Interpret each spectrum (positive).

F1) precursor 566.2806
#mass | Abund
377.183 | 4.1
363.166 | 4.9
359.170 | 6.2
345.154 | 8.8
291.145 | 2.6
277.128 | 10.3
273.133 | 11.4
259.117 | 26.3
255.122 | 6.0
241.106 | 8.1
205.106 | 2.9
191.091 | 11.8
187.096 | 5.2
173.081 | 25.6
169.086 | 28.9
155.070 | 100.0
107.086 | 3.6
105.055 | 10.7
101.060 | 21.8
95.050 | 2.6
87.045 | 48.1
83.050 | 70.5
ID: C25H44NO13+; most likely C25H40O13 as [M+NH4]+. No structure assigned. Likely class: Carboxylic acids and derivatives. (p = 1.00). Eluted at 8.6 min.
Annotated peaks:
  83.050: C5H7O+
  87.045: C4H7O2+
  101.060: C5H9O2+
  105.055: C4H9O3+
  155.070: C8H11O3+
  169.086: C9H13O3+
  173.081: C8H13O4+
  187.096: C9H15O4+
  191.091: C8H15O5+
  241.106: C12H17O5+
  255.122: C13H19O5+
  259.117: C12H19O6+
  273.133: C13H21O6+
  277.128: C12H21O7+
  345.154: C16H25O8+
  359.170: C17H27O8+
  363.166: C16H27O9+

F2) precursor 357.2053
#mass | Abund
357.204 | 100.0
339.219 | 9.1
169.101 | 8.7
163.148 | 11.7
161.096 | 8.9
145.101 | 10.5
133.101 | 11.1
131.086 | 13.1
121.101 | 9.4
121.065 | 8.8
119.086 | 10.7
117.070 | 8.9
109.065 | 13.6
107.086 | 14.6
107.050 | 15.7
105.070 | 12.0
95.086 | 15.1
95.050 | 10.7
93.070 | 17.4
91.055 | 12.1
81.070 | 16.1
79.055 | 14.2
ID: No confident match or formula. Eluted at 8.6 min.

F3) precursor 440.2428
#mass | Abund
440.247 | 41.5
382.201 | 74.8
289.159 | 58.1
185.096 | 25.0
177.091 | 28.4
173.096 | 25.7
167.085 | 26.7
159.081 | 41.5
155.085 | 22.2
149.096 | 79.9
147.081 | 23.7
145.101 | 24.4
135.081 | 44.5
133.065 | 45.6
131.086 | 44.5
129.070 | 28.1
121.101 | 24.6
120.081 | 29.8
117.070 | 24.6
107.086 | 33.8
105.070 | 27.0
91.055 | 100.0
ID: Tentative composition C26H34NO5+. (p = 0.65). Eluted at 9.0 min.
Annotated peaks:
  91.055: C7H7+
  105.070: C8H9+
  107.086: C8H11+
  117.070: C9H9+
  120.081: C8H10N+
  121.101: C9H13+
  129.070: C10H9+
  131.086: C10H11+
  133.065: C9H9O+
  135.081: C9H11O+
  145.101: C11H13+
  147.081: C10H11O+
  149.096: C10H13O+
  155.085: C12H11+
  159.081: C11H11O+
  167.085: C13H11+
  173.096: C12H13O+
  177.091: C11H13O2+
  185.096: C13H13O+
  289.159: C21H21O+ loss of C5H13NO4
  440.247: C26H34NO5+ precursor

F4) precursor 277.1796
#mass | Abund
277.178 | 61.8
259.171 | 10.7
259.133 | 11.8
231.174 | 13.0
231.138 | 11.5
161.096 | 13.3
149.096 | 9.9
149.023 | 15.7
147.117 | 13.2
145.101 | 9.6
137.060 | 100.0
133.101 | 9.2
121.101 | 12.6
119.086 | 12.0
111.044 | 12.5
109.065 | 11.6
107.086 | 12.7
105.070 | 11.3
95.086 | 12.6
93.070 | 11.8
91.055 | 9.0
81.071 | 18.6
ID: Not annotated. Eluted at 9.1 min.

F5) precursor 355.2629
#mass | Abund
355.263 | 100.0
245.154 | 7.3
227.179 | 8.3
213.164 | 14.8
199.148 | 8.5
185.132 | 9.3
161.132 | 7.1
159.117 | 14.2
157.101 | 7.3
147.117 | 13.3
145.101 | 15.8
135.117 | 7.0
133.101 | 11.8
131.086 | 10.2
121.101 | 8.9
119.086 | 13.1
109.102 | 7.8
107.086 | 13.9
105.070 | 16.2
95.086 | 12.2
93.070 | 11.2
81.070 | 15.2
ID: Ion formula C24H35O2+; adduct and structure open. Likely class: Steroids and steroid derivatives. (p = 1.00). Eluted at 8.7 min.
Annotated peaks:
  81.070: C6H9+
  93.070: C7H9+
  95.086: C7H11+
  105.070: C8H9+
  107.086: C8H11+
  109.102: C8H13+
  119.086: C9H11+
  121.101: C9H13+
  131.086: C10H11+
  133.101: C10H13+
  135.117: C10H15+
  145.101: C11H13+
  147.117: C11H15+
  157.101: C12H13+ loss of C12H22O2
  159.117: C12H15+ loss of C12H20O2
  161.132: C12H17+ loss of C12H18O2
  185.132: C14H17+ loss of C10H18O2
  199.148: C15H19+ loss of C9H16O2
  213.164: C16H21+ loss of C8H14O2
  227.179: C17H23+ loss of C7H12O2
  245.154: C16H21O2+ loss of C8H14
  355.263: C24H35O2+ precursor

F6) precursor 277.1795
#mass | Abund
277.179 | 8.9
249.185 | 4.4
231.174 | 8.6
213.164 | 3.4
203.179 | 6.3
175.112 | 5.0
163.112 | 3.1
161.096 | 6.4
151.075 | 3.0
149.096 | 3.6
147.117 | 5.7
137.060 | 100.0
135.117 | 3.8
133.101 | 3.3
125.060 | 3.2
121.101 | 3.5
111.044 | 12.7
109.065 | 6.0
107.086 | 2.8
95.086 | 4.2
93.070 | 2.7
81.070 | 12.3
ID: Ion formula C17H25O3+; adduct and structure open. (p = 1.00). Eluted at 8.8 min.
Annotated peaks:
  81.070: C6H9+ loss of C11H16O3
  95.086: C7H11+ loss of C10H14O3
  109.065: C7H9O+ loss of C10H16O2
  111.044: C6H7O2+ loss of C11H18O
  137.060: C8H9O2+ loss of C9H16O
  147.117: C11H15+ loss of C6H10O3
  161.096: C11H13O+ loss of C6H12O2
  175.112: C12H15O+ loss of C5H10O2
  203.179: C15H23+ loss of C2H2O3
  231.174: C16H23O+ loss of CH2O2
  249.185: C16H25O2+ loss of CO
  277.179: C17H25O3+ precursor

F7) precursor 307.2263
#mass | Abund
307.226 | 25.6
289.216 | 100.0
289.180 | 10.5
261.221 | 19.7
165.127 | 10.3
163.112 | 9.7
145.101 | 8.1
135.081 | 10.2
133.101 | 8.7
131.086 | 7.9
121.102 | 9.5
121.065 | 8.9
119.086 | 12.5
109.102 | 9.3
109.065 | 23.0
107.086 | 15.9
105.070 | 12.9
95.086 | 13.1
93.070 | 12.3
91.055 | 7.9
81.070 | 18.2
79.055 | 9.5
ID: Ion formula C19H31O3+; adduct and structure open. (p = 1.00). Eluted at 8.8 min.
Annotated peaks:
  79.055: C6H7+
  81.070: C6H9+
  91.055: C7H7+
  93.070: C7H9+
  95.086: C7H11+
  105.070: C8H9+
  107.086: C8H11+
  109.065: C7H9O+ loss of C12H22O2
  109.102: C8H13+ loss of C11H18O3
  119.086: C9H11+ loss of C10H20O3
  121.065: C8H9O+ loss of C11H22O2
  121.102: C9H13+ loss of C10H18O3
  131.086: C10H11+ loss of C9H20O3
  133.101: C10H13+ loss of C9H18O3
  135.081: C9H11O+ loss of C10H20O2
  145.101: C11H13+ loss of C8H18O3
  163.112: C11H15O+ loss of C8H16O2
  165.127: C11H17O+ loss of C8H14O2
  261.221: C18H29O+ loss of CH2O2
  289.216: C19H29O2+ loss of H2O
  307.226: C19H31O3+ precursor

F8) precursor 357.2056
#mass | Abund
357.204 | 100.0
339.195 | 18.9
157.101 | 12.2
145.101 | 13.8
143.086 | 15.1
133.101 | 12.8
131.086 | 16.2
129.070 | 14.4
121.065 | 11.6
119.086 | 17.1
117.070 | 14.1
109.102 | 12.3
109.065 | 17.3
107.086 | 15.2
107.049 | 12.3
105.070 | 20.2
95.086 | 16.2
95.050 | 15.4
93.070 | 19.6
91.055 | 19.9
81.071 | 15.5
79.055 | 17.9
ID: No annotation. Eluted at 9.2 min.

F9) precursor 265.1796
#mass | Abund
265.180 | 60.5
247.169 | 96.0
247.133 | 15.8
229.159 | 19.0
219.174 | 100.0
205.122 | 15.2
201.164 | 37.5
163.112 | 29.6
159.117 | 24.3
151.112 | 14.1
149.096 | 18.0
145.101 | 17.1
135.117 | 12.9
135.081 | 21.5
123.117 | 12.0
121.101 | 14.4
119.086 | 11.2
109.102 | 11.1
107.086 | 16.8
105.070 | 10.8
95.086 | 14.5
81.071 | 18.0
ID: Ion formula C16H25O3+; adduct and structure open. (p = 0.99). Eluted at 9.0 min.
Annotated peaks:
  81.071: C6H9+ loss of C10H16O3
  95.086: C7H11+ loss of C9H14O3
  105.070: C8H9+ loss of C8H16O3
  107.086: C8H11+ loss of C8H14O3
  109.102: C8H13+ loss of C8H12O3
  119.086: C9H11+ loss of C7H14O3
  121.101: C9H13+ loss of C7H12O3
  123.117: C9H15+ loss of C7H10O3
  135.081: C9H11O+ loss of C7H14O2
  135.117: C10H15+ loss of C6H10O3
  145.101: C11H13+ loss of C5H12O3
  149.096: C10H13O+ loss of C6H12O2
  151.112: C10H15O+ loss of C6H10O2
  159.117: C12H15+ loss of C4H10O3
  163.112: C11H15O+ loss of C5H10O2
  201.164: C15H21+ loss of CH2O2 + H2O
  205.122: C13H17O2+ loss of C3H8O
  219.174: C15H23O+ loss of CH2O2
  229.159: C16H21O+ loss of 2 H2O
  247.169: C16H23O2+ loss of H2O
  265.180: C16H25O3+ precursor

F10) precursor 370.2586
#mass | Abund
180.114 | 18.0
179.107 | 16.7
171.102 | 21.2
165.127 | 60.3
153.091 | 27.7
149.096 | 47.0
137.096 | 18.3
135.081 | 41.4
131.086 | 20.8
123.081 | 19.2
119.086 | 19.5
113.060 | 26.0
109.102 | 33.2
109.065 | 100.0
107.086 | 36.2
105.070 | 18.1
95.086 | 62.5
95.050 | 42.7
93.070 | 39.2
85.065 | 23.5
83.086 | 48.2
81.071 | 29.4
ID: C20H36NO5+; most likely C20H32O5 as [M+NH4]+. No structure assigned. (p = 0.95). Eluted at 9.1 min.
Annotated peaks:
  81.071: C6H9+
  83.086: C6H11+
  85.065: C5H9O+
  93.070: C7H9+
  95.050: C6H7O+
  95.086: C7H11+
  105.070: C8H9+
  107.086: C8H11+
  109.065: C7H9O+
  109.102: C8H13+
  113.060: C6H9O2+
  119.086: C9H11+
  123.081: C8H11O+
  131.086: C10H11+
  135.081: C9H11O+
  137.096: C9H13O+
  149.096: C10H13O+
  153.091: C9H13O2+
  165.127: C11H17O+
  171.102: C9H15O3+ loss of C11H21NO2
  179.107: C11H15O2+ loss of C9H21NO3
  180.114: C11H16O2+•

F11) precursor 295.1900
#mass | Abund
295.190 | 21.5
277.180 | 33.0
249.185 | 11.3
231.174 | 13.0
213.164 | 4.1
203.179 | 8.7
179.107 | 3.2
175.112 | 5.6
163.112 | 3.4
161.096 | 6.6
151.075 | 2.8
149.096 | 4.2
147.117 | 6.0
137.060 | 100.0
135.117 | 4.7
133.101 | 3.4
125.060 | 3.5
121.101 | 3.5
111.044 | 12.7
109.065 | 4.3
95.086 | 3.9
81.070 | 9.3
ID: Ion formula C17H27O4+; adduct and structure open. (p = 0.99). Eluted at 8.8 min.
Annotated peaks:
  81.070: C6H9+
  109.065: C7H9O+ loss of C10H18O3
  111.044: C6H7O2+ loss of C11H20O2
  135.117: C10H15+ loss of C7H12O4
  137.060: C8H9O2+ loss of C9H18O2
  147.117: C11H15+ loss of C6H12O4
  149.096: C10H13O+ loss of C7H14O3
  161.096: C11H13O+ loss of C6H14O3
  175.112: C12H15O+ loss of C5H12O3
  203.179: C15H23+ loss of C2H4O4
  213.164: C16H21+ loss of CH6O4
  231.174: C16H23O+ loss of CH2O2 + H2O
  249.185: C16H25O2+ loss of CH2O2
  277.180: C17H25O3+ loss of H2O
  295.190: C17H27O4+ precursor

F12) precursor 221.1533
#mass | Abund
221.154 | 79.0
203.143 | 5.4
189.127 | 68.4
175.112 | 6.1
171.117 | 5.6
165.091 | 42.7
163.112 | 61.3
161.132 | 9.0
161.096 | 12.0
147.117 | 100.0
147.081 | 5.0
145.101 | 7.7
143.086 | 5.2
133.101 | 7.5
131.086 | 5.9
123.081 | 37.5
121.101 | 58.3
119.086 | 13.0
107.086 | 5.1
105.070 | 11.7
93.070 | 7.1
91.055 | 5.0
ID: Ion formula C14H21O2+; adduct and structure open. (p = 1.00). Eluted at 8.8 min.
Annotated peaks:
  91.055: C7H7+ loss of C7H14O2
  93.070: C7H9+ loss of C7H12O2
  105.070: C8H9+ loss of C6H12O2
  107.086: C8H11+ loss of C6H10O2
  119.086: C9H11+ loss of C5H10O2
  121.101: C9H13+ loss of C5H8O2
  123.081: C8H11O+ loss of C6H10O
  131.086: C10H11+ loss of C4H10O2
  133.101: C10H13+ loss of C4H8O2
  143.086: C11H11+ loss of C3H10O2
  145.101: C11H13+ loss of C3H8O2
  147.081: C10H11O+ loss of C4H10O
  147.117: C11H15+ loss of C3H6O2
  161.096: C11H13O+ loss of C3H8O
  161.132: C12H17+ loss of C2H4O2
  163.112: C11H15O+ loss of C3H6O
  165.091: C10H13O2+ loss of C4H8
  171.117: C13H15+ loss of CH6O2
  175.112: C12H15O+ loss of C2H6O
  189.127: C13H17O+ loss of CH4O
  203.143: C14H19O+ loss of H2O
  221.154: C14H21O2+ precursor

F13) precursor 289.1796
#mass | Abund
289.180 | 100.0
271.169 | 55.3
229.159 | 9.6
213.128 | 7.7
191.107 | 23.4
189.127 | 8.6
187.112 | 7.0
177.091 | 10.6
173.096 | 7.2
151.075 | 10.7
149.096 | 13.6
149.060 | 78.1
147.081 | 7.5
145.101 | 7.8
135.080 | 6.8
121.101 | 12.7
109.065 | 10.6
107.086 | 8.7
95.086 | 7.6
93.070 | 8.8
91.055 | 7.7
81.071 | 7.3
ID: C18H25O3+; most likely C18H24O3 as [M+H]+. No structure assigned. (p = 0.88). Eluted at 8.9 min.
Annotated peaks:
  81.071: C6H9+
  91.055: C7H7+ loss of C11H18O3
  93.070: C7H9+ loss of C11H16O3
  95.086: C7H11+ loss of C11H14O3
  107.086: C8H11+ loss of C10H14O3
  109.065: C7H9O+ loss of C11H16O2
  121.101: C9H13+ loss of C9H12O3
  135.080: C9H11O+ loss of C9H14O2
  145.101: C11H13+ loss of C7H12O3
  147.081: C10H11O+ loss of C8H14O2
  149.060: C9H9O2+ loss of C9H16O
  149.096: C10H13O+ loss of C8H12O2
  151.075: C9H11O2+ loss of C9H14O
  173.096: C12H13O+ loss of C6H12O2
  177.091: C11H13O2+ loss of C7H12O
  187.112: C13H15O+ loss of C5H10O2
  189.127: C13H17O+ loss of C5H8O2
  191.107: C12H15O2+ loss of C6H10O
  213.128: C15H17O+ loss of C3H8O2
  229.159: C16H21O+ loss of C2H4O2
  271.169: C18H23O2+ loss of H2O
  289.180: C18H25O3+ precursor

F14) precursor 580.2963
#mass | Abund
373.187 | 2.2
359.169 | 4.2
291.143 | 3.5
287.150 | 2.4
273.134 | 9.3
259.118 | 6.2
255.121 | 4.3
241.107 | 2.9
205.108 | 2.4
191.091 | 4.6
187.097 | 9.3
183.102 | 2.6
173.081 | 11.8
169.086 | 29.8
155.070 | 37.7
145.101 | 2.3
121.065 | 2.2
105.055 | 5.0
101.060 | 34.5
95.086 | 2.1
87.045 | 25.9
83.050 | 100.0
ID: C26H46NO13+; most likely C26H42O13 as [M+NH4]+. No structure assigned. Likely class: Carboxylic acids and derivatives. (p = 0.99). Eluted at 9.1 min.
Annotated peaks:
  83.050: C5H7O+
  87.045: C4H7O2+
  101.060: C5H9O2+
  105.055: C4H9O3+
  155.070: C8H11O3+
  169.086: C9H13O3+
  173.081: C8H13O4+
  187.097: C9H15O4+
  191.091: C8H15O5+
  259.118: C12H19O6+
  273.134: C13H21O6+
  359.169: C17H27O8+

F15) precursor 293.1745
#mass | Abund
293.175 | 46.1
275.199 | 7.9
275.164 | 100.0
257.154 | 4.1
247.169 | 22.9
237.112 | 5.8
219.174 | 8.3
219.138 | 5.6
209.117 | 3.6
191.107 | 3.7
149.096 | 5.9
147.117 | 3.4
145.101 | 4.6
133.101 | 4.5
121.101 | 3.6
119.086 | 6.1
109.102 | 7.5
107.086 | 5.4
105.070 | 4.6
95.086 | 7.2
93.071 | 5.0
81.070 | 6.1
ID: C17H25O4+; most likely C17H24O4 as [M+H]+. No structure assigned. (p = 0.80). Eluted at 9.2 min.
Annotated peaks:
  81.070: C6H9+
  93.071: C7H9+
  95.086: C7H11+ loss of C10H14O4
  105.070: C8H9+ loss of C9H16O4
  107.086: C8H11+ loss of C9H14O4
  109.102: C8H13+ loss of C9H12O4
  119.086: C9H11+ loss of C8H14O4
  133.101: C10H13+ loss of C7H12O4
  145.101: C11H13+ loss of C6H12O4
  149.096: C10H13O+ loss of C7H12O3
  219.138: C14H19O2+ loss of C3H6O2
  219.174: C15H23O+ loss of C2H2O3
  237.112: C13H17O4+ loss of C4H8
  247.169: C16H23O2+ loss of CH2O2
  257.154: C17H21O2+ loss of 2 H2O
  275.164: C17H23O3+ loss of H2O
  293.175: C17H25O4+ precursor

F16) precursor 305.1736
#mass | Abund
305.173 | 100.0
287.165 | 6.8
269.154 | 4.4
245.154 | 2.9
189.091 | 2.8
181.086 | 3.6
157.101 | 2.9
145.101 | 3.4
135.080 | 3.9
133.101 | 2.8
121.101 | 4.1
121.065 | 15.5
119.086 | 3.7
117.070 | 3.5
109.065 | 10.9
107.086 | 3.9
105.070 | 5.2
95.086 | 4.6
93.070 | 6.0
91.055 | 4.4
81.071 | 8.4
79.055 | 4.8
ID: No confident match or formula. Eluted at 9.2 min.

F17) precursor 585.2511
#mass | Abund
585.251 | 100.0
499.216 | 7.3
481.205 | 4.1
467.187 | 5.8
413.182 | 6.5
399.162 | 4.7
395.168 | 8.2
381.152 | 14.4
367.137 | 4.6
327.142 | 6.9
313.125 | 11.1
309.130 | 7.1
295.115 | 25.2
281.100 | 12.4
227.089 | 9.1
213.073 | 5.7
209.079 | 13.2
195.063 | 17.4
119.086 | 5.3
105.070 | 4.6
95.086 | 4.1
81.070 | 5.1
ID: C26H42NaO13+; most likely C26H42O13 as [M+Na]+. No structure assigned. (p = 0.95). Eluted at 9.2 min.
Annotated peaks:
  81.070: C6H9+
  95.086: C7H11+
  105.070: C8H9+
  119.086: C9H11+
  195.063: C8H12NaO4+
  209.079: C9H14NaO4+
  213.073: C8H14NaO5+
  227.089: C9H16NaO5+
  281.100: C12H18NaO6+
  295.115: C13H20NaO6+
  313.125: C13H22NaO7+
  327.142: C14H24NaO7+
  367.137: C16H24NaO8+
  381.152: C17H26NaO8+
  395.168: C18H28NaO8+ loss of C8H14O5
  413.182: C20H29O9+ loss of C6H13NaO4
  481.205: C22H34NaO10+ loss of C4H8O3
  499.216: C22H36NaO11+ loss of C4H6O2
  585.251: C26H42NaO13+ precursor

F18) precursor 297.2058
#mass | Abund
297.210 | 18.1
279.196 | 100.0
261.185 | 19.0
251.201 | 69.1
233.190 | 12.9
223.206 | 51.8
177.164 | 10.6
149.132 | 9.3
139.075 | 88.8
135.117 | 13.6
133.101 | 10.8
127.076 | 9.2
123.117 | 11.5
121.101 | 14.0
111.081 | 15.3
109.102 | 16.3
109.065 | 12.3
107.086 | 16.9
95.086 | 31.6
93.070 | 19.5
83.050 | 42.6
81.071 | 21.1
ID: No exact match. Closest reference: 2-(6-hydroxy-6-methyloctyl)-2H-furan-5-one, CCC(C)(O)CCCCCC1C=CC(=O)O1 ([M+H-H2O]+ 209.1536), shifted by +88.0524 (+C4H8O2). Ion formula C17H29O4+. The formula is firmer than the structure. Eluted at 9.2 min.
Annotated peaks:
  81.071: C6H9+
  83.050: C5H7O+
  93.070: C7H9+
  95.086: C7H11+
  107.086: C8H11+ loss of C9H18O4
  109.065: C7H9O+ loss of C10H20O3
  109.102: C8H13+ loss of C9H16O4
  111.081: C7H11O+ loss of C10H18O3
  121.101: C9H13+ loss of C8H16O4
  123.117: C9H15+ loss of C8H14O4
  127.076: C7H11O2+ loss of C10H18O2
  133.101: C10H13+ loss of C7H16O4
  135.117: C10H15+ loss of C7H14O4
  139.075: C8H11O2+ loss of C9H18O2
  149.132: C11H17+ loss of C6H12O4
  251.201: C16H27O2+ loss of CH2O2
  261.185: C17H25O2+ loss of 2 H2O
  279.196: C17H27O3+ loss of H2O
  297.210: C17H29O4+ precursor

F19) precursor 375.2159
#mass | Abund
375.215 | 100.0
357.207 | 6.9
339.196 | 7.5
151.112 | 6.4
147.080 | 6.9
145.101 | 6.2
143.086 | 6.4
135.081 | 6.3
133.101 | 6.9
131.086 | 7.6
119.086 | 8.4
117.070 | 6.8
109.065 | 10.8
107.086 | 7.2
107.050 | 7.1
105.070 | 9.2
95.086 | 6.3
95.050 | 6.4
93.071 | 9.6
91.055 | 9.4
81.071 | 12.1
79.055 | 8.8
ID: Unknown. Eluted at 8.9 min.

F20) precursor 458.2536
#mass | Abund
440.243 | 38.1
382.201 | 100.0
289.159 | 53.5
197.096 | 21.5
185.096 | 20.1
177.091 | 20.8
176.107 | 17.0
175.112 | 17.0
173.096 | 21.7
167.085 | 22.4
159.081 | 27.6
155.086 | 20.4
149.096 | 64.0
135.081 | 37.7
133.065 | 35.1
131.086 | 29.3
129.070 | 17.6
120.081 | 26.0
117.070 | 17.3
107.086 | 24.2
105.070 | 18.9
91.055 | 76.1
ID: Ion formula C26H36NO6+; adduct and structure open. (p = 0.99). Eluted at 9.0 min.
Annotated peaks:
  91.055: C7H7+
  105.070: C8H9+
  107.086: C8H11+
  117.070: C9H9+
  120.081: C8H10N+
  129.070: C10H9+
  131.086: C10H11+
  133.065: C9H9O+
  135.081: C9H11O+
  149.096: C10H13O+
  155.086: C12H11+
  159.081: C11H11O+
  167.085: C13H11+
  173.096: C12H13O+
  175.112: C12H15O+
  176.107: C11H14NO+
  177.091: C11H13O2+
  185.096: C13H13O+
  197.096: C14H13O+
  382.201: C23H28NO4+ loss of C3H8O2
  440.243: C26H34NO5+ loss of H2O

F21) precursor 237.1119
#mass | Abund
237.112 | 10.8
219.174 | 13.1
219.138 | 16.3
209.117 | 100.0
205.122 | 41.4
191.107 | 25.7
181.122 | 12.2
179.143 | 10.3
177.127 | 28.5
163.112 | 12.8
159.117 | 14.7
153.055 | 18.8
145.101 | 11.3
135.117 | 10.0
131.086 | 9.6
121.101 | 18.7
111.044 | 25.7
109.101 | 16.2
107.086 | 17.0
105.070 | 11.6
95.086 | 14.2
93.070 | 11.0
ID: Ion formula C13H17O4+; adduct and structure open. (p = 0.99). Eluted at 9.1 min.
Annotated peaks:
  93.070: C7H9+ loss of C6H8O4
  95.086: C7H11+ loss of C6H6O4
  105.070: C8H9+ loss of C5H8O4
  107.086: C8H11+ loss of C5H6O4
  109.101: C8H13+ loss of C5H4O4
  111.044: C6H7O2+ loss of C7H10O2
  121.101: C9H13+ loss of C4H4O4
  131.086: C10H11+ loss of C3H6O4
  135.117: C10H15+ loss of C3H2O4
  145.101: C11H13+ loss of C2H4O4
  153.055: C8H9O3+ loss of C5H8O
  159.117: C12H15+ loss of CH2O4
  163.112: C11H15O+ loss of C2H2O3
  181.122: C11H17O2+ loss of C2O2
  191.107: C12H15O2+ loss of CH2O2
  209.117: C12H17O3+ loss of CO
  237.112: C13H17O4+ precursor

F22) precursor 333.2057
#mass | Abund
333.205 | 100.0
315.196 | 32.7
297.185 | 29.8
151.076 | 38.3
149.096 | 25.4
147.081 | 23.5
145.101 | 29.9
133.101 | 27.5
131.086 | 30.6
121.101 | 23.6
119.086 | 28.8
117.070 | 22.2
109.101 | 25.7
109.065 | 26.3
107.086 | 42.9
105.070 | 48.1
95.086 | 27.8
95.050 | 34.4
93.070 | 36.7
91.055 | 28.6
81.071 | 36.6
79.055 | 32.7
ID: Ion formula C20H29O4+; adduct and structure open. (p = 1.00). Eluted at 8.9 min.
Annotated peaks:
  79.055: C6H7+
  81.071: C6H9+
  91.055: C7H7+
  93.070: C7H9+
  95.050: C6H7O+
  95.086: C7H11+
  105.070: C8H9+
  107.086: C8H11+
  109.065: C7H9O+
  109.101: C8H13+
  117.070: C9H9+
  119.086: C9H11+
  121.101: C9H13+
  131.086: C10H11+
  133.101: C10H13+
  145.101: C11H13+ loss of C9H16O4
  147.081: C10H11O+ loss of C10H18O3
  149.096: C10H13O+ loss of C10H16O3
  151.076: C9H11O2+ loss of C11H18O2
  297.185: C20H25O2+ loss of 2 H2O
  315.196: C20H27O3+ loss of H2O
  333.205: C20H29O4+ precursor

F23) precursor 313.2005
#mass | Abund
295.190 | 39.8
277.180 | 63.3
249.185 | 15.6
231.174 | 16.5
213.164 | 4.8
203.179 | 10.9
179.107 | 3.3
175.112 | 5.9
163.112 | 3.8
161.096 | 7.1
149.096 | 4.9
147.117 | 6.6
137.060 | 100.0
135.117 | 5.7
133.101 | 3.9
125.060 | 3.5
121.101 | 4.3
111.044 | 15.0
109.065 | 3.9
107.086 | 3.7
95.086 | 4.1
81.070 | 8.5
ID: Ion formula C17H29O5+; adduct and structure open. (p = 0.99). Eluted at 8.8 min.
Annotated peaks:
  81.070: C6H9+
  95.086: C7H11+
  111.044: C6H7O2+
  121.101: C9H13+ loss of C8H16O5
  135.117: C10H15+ loss of C7H14O5
  137.060: C8H9O2+ loss of C9H20O3
  147.117: C11H15+ loss of C6H14O5
  149.096: C10H13O+ loss of C7H16O4
  161.096: C11H13O+ loss of C6H16O4
  203.179: C15H23+ loss of C2H6O5
  213.164: C16H21+ loss of CH8O5
  231.174: C16H23O+ loss of CH6O4
  249.185: C16H25O2+ loss of CH2O2 + H2O
  277.180: C17H25O3+ loss of 2 H2O
  295.190: C17H27O4+ loss of H2O

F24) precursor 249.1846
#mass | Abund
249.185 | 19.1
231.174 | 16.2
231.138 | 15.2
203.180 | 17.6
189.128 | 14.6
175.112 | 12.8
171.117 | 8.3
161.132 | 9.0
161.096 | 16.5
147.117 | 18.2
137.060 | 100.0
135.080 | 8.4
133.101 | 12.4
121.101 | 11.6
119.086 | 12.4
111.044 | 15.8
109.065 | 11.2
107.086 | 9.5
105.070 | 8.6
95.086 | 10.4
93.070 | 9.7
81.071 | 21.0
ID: Ion formula C16H25O2+; adduct and structure open. (p = 0.99). Eluted at 8.8 min.
Annotated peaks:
  81.071: C6H9+ loss of C10H16O2
  93.070: C7H9+ loss of C9H16O2
  95.086: C7H11+ loss of C9H14O2
  105.070: C8H9+ loss of C8H16O2
  107.086: C8H11+ loss of C8H14O2
  109.065: C7H9O+ loss of C9H16O
  111.044: C6H7O2+ loss of C10H18
  119.086: C9H11+ loss of C7H14O2
  121.101: C9H13+ loss of C7H12O2
  133.101: C10H13+ loss of C6H12O2
  135.080: C9H11O+ loss of C7H14O
  137.060: C8H9O2+ loss of C8H16
  147.117: C11H15+ loss of C5H10O2
  161.096: C11H13O+ loss of C5H12O
  161.132: C12H17+ loss of C4H8O2
  171.117: C13H15+ loss of C3H10O2
  175.112: C12H15O+ loss of C4H10O
  189.128: C13H17O+ loss of C3H8O
  203.180: C15H23+ loss of CH2O2
  231.174: C16H23O+ loss of H2O
  249.185: C16H25O2+ precursor

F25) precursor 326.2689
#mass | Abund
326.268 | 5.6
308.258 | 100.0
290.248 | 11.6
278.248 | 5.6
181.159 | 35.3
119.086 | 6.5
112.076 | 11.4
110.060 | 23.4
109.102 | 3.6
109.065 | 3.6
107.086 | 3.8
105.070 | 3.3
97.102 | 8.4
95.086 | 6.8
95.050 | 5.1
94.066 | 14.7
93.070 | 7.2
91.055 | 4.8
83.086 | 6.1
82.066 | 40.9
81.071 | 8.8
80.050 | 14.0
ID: Ion formula C19H36NO3+; adduct and structure open. (p = 0.99). Eluted at 8.9 min.
Annotated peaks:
  80.050: C5H6N+
  81.071: C6H9+
  82.066: C5H8N+
  83.086: C6H11+
  91.055: C7H7+
  93.070: C7H9+
  94.066: C6H8N+
  95.050: C6H7O+
  95.086: C7H11+
  97.102: C7H13+
  110.060: C6H8NO+
  112.076: C6H10NO+
  119.086: C9H11+
  181.159: C12H21O+ loss of C7H15NO2
  278.248: C18H32NO+ loss of CH4O2
  290.248: C19H32NO+ loss of 2 H2O
  308.258: C19H34NO2+ loss of H2O
  326.268: C19H36NO3+ precursor

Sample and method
Source given for the study: environmental samples
Acquired on: Q Exactive
Preparation in this study: Seawater organic matter extracted (PPL solid phase extraction); LC-MS/MS on Q Exactive, positive mode, DDA versus IODA acquisition.
Method: DDA acquisition, positive mode
Material: seawater dissolved organic matter
Project: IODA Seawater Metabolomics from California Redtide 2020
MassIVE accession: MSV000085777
